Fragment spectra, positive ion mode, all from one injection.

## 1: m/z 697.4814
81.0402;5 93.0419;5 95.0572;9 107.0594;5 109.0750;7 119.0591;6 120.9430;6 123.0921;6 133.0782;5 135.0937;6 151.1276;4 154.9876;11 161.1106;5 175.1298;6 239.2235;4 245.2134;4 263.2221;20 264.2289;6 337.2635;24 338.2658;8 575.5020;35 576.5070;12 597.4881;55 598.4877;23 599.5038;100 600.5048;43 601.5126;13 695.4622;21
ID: Ion C39H70O8P+, likely [M+H]+ of C39H69O8P; structure open. Likely class: Glycerophospholipids. Retention time: 7.0 min.
Fragment ions: 599.5038: C39H67O4+; 597.4881: C39H65O4+; 575.5020: C37H67O4+; 263.2221: C14H31O4+

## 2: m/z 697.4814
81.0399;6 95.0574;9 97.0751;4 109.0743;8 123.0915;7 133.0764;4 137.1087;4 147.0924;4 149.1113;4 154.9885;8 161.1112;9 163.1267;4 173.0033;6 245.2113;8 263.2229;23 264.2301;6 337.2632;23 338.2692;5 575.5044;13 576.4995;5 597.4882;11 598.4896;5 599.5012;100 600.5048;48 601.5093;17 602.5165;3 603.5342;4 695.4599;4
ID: Ion C39H70O8P+, likely [M+H]+ of C39H69O8P; structure open. Retention time: 6.3 min.
Fragment ions: 599.5012: C39H67O4+; 597.4882: C39H65O4+; 575.5044: C37H67O4+; 263.2229: C14H31O4+; 245.2113: C14H29O3+; 154.9885: C6H4O3P+

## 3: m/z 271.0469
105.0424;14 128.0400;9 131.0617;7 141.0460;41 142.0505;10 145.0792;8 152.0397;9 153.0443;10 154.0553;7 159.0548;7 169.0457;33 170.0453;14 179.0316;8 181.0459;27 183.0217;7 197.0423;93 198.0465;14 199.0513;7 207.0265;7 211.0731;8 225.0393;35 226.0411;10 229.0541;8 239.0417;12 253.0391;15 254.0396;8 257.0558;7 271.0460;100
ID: Precursor ion composition C8H11F3N2O3P+; no structure assigned. Retention time: 3.3 min.

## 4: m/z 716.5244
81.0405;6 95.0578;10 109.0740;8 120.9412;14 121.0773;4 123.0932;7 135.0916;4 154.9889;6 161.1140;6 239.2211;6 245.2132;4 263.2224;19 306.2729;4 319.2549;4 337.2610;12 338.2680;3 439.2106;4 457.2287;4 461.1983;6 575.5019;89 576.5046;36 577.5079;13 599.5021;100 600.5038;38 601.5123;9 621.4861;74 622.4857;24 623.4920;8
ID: [M+H]+ of PE 34:2, C39H74NO8P (rule-based lipid annotation). Retention time: 7.0 min.
Fragment ions: 621.4861: C34H70O7P+; 575.5019: C37H67O4+; 337.2610: C20H35NO3+•; 263.2224: C14H31O4+; 154.9889: C6H4O3P+

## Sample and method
Species named by the depositors: Several mushrooms species
Mass spectrometer: impact HD
Sample metadata: setting: wild collected, mushroom festival, rural; material: mushroom fruiting body tissue; extract: methanol
Project: Mount Pisgah Mushrooms 2019 Samples
Tags: Mushrooms, Mount Pisgah
